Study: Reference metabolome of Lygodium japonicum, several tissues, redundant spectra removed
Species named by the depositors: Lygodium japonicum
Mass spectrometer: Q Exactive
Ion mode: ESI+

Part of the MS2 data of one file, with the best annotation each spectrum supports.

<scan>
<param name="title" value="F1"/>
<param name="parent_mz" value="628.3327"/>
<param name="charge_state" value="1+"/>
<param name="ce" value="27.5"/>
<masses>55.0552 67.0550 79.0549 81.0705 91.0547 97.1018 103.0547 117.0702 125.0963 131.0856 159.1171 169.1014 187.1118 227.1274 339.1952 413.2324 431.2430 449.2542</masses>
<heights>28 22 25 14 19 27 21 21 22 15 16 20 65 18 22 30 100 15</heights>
<annotation>"C4H7+" "C5H7+" "C6H7+" "C6H9+" "C7H7+" "C7H13+" "C8H7+" "C9H9+" "C8H13O+" "C10H11+" "C12H15+" "C13H13+" "C13H15O+" "" "C22H27O3+" "" "C25H35O6+ (C6H15NO6 lost)" "C25H37O7+ (C6H13NO5 lost)"</annotation>
</scan>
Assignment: C31H50NO12+; most likely C31H46O12 as [M+NH4]+. No structure assigned. Estimated probability 0.98.

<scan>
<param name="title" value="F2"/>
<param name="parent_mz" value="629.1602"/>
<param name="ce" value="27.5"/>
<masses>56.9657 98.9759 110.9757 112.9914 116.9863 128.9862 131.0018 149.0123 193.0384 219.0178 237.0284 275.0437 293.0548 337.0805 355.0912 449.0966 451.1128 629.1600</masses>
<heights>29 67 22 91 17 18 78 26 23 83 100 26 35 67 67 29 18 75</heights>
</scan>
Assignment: Not annotated.

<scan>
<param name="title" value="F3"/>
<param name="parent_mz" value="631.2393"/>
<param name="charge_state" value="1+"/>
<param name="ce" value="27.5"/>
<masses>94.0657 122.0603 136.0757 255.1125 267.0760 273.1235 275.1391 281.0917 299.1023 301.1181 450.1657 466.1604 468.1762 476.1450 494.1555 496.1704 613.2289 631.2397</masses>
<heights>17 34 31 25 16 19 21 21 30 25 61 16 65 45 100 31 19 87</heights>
<annotation>"C6H8N+" "C7H8NO+" "C8H10NO+" "C15H15N2O2+" "" "C15H17N2O3+" "C15H19N2O3+" "" "" "C16H17N2O4+" "C24H24N3O6+ (C9H11NO3 lost)" "" "C24H26N3O7+ (C9H9NO2 lost)" "C25H22N3O7+ (C8H13NO2 lost)" "C25H24N3O8+ (C8H11NO lost)" "" "C33H33N4O8+ (H2O lost)" "C33H35N4O9+ (precursor)"</annotation>
</scan>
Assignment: C33H35N4O9+; most likely C33H34N4O9 as [M+H]+. No structure assigned. Estimated probability 0.90.

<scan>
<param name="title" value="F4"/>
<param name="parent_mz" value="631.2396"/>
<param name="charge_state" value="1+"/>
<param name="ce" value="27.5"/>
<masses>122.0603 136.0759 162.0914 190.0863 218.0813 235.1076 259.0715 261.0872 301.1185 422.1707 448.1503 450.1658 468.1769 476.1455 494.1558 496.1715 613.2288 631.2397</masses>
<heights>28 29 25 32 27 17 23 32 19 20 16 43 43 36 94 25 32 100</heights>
<annotation>"C7H8NO+" "C8H10NO+" "C10H12NO+" "C11H12NO2+" "C12H12NO3+" "C12H15N2O3+" "C13H11N2O4+" "C13H13N2O4+" "C16H17N2O4+" "C23H24N3O5+" "C24H22N3O6+ (C9H13NO3 lost)" "C24H24N3O6+ (C9H11NO3 lost)" "C24H26N3O7+ (C9H9NO2 lost)" "C25H22N3O7+ (C8H13NO2 lost)" "C25H24N3O8+ (C8H11NO lost)" "C25H26N3O8+ (C8H9NO lost)" "C33H33N4O8+ (H2O lost)" "C33H35N4O9+ (precursor)"</annotation>
</scan>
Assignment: C33H35N4O9+; most likely C33H34N4O9 as [M+H]+. No structure assigned. Estimated probability 0.92.

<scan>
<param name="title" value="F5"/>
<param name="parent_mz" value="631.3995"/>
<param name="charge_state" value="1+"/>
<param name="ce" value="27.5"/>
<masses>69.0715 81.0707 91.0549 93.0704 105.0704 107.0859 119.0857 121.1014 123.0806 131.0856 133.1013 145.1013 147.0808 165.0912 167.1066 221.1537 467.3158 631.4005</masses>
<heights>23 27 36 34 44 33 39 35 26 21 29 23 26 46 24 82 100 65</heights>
<annotation>"" "C6H9+" "C7H7+" "C7H9+" "C8H9+" "C8H11+" "C9H11+" "C9H13+" "C8H11O+" "C10H11+" "C10H13+" "C11H13+" "C10H11O+" "C10H13O2+" "C10H15O2+" "C14H21O2+" "C30H43O4+ (C10H12O2 lost)" "C40H55O6+ (precursor)"</annotation>
</scan>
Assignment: Ion formula C40H55O6+; adduct and structure open. Likely class: Prenol lipids. Estimated probability 0.98.

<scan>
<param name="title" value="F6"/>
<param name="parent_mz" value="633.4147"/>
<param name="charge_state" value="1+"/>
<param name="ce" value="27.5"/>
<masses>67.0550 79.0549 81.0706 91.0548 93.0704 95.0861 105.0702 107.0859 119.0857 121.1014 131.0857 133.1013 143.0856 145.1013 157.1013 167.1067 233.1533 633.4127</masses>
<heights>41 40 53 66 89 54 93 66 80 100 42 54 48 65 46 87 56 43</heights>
<annotation>"C5H7+" "C6H7+" "C6H9+" "C7H7+" "C7H9+" "C7H11+" "C8H9+" "C8H11+" "C9H11+" "C9H13+" "C10H11+" "C10H13+" "C11H11+" "C11H13+" "C12H13+" "" "" "C40H57O6+ (precursor)"</annotation>
</scan>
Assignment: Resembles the [M+H]+ spectrum of Fucoxanthin (CC(=O)OC1CC(C)(C)C(=C=CC(C)=CC=CC(C)=CC=CC=C(C)C=CC=C(C)C(=O)CC23OC2(C)CC(O)CC3(C)C)C(C)(O)C1, m/z 659.4306); the precursor differs by -C2H2. Ion C40H57O6+, neutral C40H56O6. The scaffold is a hypothesis.

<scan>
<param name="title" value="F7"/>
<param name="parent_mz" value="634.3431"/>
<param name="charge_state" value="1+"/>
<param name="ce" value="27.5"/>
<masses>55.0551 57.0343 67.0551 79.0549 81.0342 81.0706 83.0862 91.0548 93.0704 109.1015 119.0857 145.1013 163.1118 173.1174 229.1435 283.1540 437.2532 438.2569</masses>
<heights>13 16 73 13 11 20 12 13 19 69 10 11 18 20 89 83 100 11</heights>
<annotation>"C4H7+" "C3H5O+" "C5H7+" "C6H7+" "C5H5O+" "C6H9+" "C6H11+" "C7H7+" "C7H9+" "C8H13+" "C9H11+" "C11H13+" "C11H15O+" "C9H17O3+" "C12H21O4+" "C15H23O5+" "C24H37O7+ (C6H15NO6 lost)" ""</annotation>
</scan>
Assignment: C30H52NO13+; most likely C30H48O13 as [M+NH4]+. No structure assigned. Estimated probability 0.99.

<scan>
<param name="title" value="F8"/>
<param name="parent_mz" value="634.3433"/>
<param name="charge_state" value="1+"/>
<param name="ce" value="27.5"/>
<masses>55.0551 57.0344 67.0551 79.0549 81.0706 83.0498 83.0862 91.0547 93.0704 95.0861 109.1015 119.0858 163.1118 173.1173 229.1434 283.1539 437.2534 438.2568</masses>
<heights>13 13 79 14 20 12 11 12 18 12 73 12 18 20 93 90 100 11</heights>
<annotation>"C4H7+" "C3H5O+" "C5H7+" "C6H7+" "C6H9+" "C5H7O+" "C6H11+" "C7H7+" "C7H9+" "C7H11+" "C8H13+" "C9H11+" "C11H15O+" "C9H17O3+" "C12H21O4+" "C15H23O5+" "C24H37O7+ (C6H15NO6 lost)" ""</annotation>
</scan>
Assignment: C30H52NO13+; most likely C30H48O13 as [M+NH4]+. No structure assigned. Estimated probability 0.99.

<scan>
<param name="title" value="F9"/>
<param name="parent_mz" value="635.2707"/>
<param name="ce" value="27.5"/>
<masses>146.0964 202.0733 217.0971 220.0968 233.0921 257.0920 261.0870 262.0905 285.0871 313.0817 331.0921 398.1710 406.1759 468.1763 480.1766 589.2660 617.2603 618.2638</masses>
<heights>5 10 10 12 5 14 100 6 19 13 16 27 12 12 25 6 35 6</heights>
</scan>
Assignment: Not annotated.

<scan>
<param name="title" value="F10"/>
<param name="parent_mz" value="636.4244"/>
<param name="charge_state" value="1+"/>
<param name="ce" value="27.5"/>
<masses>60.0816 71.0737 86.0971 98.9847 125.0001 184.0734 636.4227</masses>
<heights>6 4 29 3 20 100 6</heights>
<annotation>"C3H10N+" "" "C5H12N+" "" "C2H6O4P+" "C5H15NO4P+" "C32H63NO9P+ (precursor)"</annotation>
</scan>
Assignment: Ion formula C32H63NO9P+; adduct and structure open. Likely class: Glycerophospholipids. Estimated probability 0.99.

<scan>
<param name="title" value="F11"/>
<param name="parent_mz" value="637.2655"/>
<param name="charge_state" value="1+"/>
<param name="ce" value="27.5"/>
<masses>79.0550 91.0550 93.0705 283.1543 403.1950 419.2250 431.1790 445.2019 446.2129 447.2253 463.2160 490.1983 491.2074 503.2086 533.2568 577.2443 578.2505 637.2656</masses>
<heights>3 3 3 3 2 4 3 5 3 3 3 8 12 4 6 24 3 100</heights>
<annotation>"C6H7+" "C7H7+" "C7H9+" "C15H23O5+" "C29H25NO+•" "C28H27N4+" "" "" "C31H28NO2+ (C5H9N3O5 lost)" "" "C31H29NO3+•" "C27H28N3O6+ (C9H9NO lost)" "" "" "C33H33N4O3+ (C3H4O4 lost)" "C34H33N4O5+ (C2H4O2 lost)" "" "C36H37N4O7+ (precursor)"</annotation>
</scan>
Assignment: C36H37N4O7+; most likely C36H36N4O7 as [M+H]+. No structure assigned. Likely class: Tetrapyrroles and derivatives. Estimated probability 0.92.
Chance of each structure for C36H36N4O7 [M+H]+: C=CC1=C(C)C2=NC1=CC1=NC(=CC3=NC4=C(C5=NC(=C2)C(C)C5CCC(=O)OC)C(O)(C(=O)OC)OC(=O)C4=C3C)C(CC)=C1C 10%; not listed 90%

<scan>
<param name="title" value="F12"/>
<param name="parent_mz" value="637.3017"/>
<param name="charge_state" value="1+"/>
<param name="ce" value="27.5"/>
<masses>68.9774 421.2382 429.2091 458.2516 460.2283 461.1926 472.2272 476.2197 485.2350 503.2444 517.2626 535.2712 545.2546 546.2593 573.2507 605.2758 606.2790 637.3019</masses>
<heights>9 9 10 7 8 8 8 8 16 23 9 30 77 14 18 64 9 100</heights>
<annotation>"" "C27H33O4+" "C29H25N4+" "" "C32H30NO2+ (C5H11N3O4 lost)" "C35H25O+ (C2H16N4O5 lost)" "" "C27H30N3O5+ (C10H11NO lost)" "" "" "" "C33H35N4O3+ (C4H6O3 lost)" "C34H33N4O3+ (C3H8O3 lost)" "" "C35H33N4O4+ (C2H8O2 lost)" "C36H37N4O5+ (CH4O lost)" "" "C37H41N4O6+ (precursor)"</annotation>
</scan>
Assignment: C37H41N4O6+; most likely C37H40N4O6 as [M+H]+. No structure assigned. Likely class: Tetrapyrroles and derivatives. Estimated probability 0.97.
Chance of each structure for C37H40N4O6 [M+H]+: C=Cc1c(C)c2cc3[nH]c(cc4nc(c(CC(=O)OC)c5nc(cc1[nH]2)C(C)=C5C(=O)OC)C(CCC(=O)OC)C4C)c(C)c3C=C 23%; not listed 77%

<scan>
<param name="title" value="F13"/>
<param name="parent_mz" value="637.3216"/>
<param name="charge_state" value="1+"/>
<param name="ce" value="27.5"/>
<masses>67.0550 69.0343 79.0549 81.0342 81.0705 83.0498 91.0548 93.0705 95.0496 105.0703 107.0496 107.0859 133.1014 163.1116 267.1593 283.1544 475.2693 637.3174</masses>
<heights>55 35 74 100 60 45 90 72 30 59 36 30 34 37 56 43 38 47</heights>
<annotation>"C5H7+" "C4H5O+" "C6H7+" "C5H5O+" "C6H9+" "C5H7O+" "C7H7+" "C7H9+" "C6H7O+" "C8H9+" "C7H7O+" "C8H11+" "C10H13+" "C11H15O+" "C15H23O4+" "C15H23O5+" "C27H39O7+ (C6H10O5 lost)" "C33H49O12+ (precursor)"</annotation>
</scan>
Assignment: Ion formula probably C33H49O12+. Estimated probability 0.56.

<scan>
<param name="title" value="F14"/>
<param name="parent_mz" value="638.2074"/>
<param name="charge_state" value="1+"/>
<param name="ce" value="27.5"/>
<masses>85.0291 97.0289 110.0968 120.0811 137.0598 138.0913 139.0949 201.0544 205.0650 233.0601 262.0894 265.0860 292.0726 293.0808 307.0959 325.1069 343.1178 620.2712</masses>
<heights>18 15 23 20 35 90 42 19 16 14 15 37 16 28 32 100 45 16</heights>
<annotation>"C4H5O2+" "C5H5O2+" "" "" "C8H9O2+" "" "" "C12H9O3+" "C15H9O+" "C16H9O2+" "" "C17H13O3+" "" "C18H13O4+" "" "C19H17O5+" "C19H19O6+" ""</annotation>
</scan>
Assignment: Ion formula C29H36NO15+; adduct and structure open. Estimated probability 0.97.

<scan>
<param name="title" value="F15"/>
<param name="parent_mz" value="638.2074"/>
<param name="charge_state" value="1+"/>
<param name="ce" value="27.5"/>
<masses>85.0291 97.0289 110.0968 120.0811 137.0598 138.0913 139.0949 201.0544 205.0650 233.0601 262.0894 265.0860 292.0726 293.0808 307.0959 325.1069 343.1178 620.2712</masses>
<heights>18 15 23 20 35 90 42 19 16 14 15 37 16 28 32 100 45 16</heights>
<annotation>"C4H5O2+" "C5H5O2+" "" "" "C8H9O2+" "" "" "C12H9O3+" "C15H9O+" "C16H9O2+" "" "C17H13O3+" "" "C18H13O4+" "" "C19H17O5+" "C19H19O6+" ""</annotation>
</scan>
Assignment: Ion formula C29H36NO15+; adduct and structure open. Estimated probability 0.97.

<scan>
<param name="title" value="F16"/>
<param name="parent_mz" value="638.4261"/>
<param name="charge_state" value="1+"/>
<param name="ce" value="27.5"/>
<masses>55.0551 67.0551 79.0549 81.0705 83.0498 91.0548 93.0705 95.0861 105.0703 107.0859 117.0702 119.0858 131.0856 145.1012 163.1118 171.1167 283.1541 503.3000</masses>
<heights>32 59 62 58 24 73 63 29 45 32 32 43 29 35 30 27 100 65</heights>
<annotation>"C4H7+" "C5H7+" "C6H7+" "C6H9+" "C5H7O+" "C7H7+" "C7H9+" "C7H11+" "C8H9+" "C8H11+" "C9H9+" "C9H11+" "C10H11+" "C11H13+" "C11H15O+" "C13H15+" "C15H23O5+" ""</annotation>
</scan>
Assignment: C35H60NO9+; most likely C35H56O9 as [M+NH4]+. No structure assigned. Estimated probability 0.94.

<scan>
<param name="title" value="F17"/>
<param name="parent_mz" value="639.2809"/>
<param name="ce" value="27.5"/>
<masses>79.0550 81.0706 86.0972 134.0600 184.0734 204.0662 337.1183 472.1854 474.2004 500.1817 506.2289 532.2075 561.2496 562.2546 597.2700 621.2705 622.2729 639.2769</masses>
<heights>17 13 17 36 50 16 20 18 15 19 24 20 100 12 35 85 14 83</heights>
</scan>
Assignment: Not annotated.

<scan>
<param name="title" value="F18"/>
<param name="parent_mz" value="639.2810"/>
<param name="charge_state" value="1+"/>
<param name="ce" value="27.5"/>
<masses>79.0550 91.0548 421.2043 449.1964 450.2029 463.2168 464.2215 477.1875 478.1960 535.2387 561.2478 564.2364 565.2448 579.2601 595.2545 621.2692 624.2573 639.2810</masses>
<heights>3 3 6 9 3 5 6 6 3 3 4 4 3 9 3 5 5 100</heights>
<annotation>"C6H7+" "C7H7+" "C27H25N4O+" "C27H29O6+ (C9H10N4O lost)" "C25H28N3O5+ (C11H11NO2 lost)" "C34H27N2+ (C2H12N2O7 lost)" "" "" "" "" "C31H35N3O7+•" "C33H32N4O5+•" "C33H33N4O5+ (C3H6O2 lost)" "C34H35N4O5+ (C2H4O2 lost)" "" "" "C35H36N4O7+•" "C36H39N4O7+ (precursor)"</annotation>
</scan>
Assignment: C36H39N4O7+; most likely C36H38N4O7 as [M+H]+. No structure assigned. Likely class: Tetrapyrroles and derivatives. Estimated probability 0.94.

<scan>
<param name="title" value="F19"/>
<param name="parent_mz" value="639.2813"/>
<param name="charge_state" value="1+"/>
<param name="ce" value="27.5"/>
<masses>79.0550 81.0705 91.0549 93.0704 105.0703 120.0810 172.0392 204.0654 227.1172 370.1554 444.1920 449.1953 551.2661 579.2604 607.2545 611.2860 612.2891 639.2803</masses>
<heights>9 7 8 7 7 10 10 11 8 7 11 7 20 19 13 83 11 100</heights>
<annotation>"C6H7+" "C6H9+" "C7H7+" "C7H9+" "C8H9+" "C8H10N+" "C10H6NO2+" "C11H10NO3+" "" "C23H20N3O2+" "C26H26N3O4+ (C10H13NO3 lost)" "" "C33H35N4O4+ (C3H4O3 lost)" "C34H35N4O5+ (C2H4O2 lost)" "" "C35H39N4O6+ (CO lost)" "" "C36H39N4O7+ (precursor)"</annotation>
</scan>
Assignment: C36H39N4O7+; most likely C36H38N4O7 as [M+H]+. No structure assigned. Likely class: Tetrapyrroles and derivatives. Estimated probability 0.93.

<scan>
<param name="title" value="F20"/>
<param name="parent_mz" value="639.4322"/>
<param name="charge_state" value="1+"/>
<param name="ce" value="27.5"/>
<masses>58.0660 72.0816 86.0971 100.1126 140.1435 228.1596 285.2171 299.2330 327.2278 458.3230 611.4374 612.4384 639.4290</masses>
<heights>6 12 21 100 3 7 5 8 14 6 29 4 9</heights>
<annotation>"C3H8N+" "C4H10N+" "C5H12N+" "C6H14N+" "" "C12H22NO3+" "C15H29N2O3+" "C16H31N2O3+" "C17H31N2O4+" "C23H44N3O6+ (C10H15NO2 lost)" "C32H59N4O7+ (CO lost)" "" "C33H59N4O8+ (precursor)"</annotation>
</scan>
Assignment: C33H59N4O8+; most likely C33H58N4O8 as [M+H]+. No structure assigned. Likely class: Peptidomimetics. Estimated probability 0.98.
Chance of each structure for C33H58N4O8 [M+H]+: Sporidesmolide-I, CC(C)CC1N=C(O)C(C(C)C)N=C(O)C(C(C)C)OC(=O)C(CC(C)C)N(C)C(=O)C(C(C)C)N=C(O)C(C(C)C)OC1=O 30%; CC(C)CC1NC(=O)C(C(C)C)NC(=O)CC(C)COC(=O)C(CC(C)C)N(C)C(=O)C(C(C)C)NC(=O)C(C(C)C)OC1=O 15%; not listed 55%
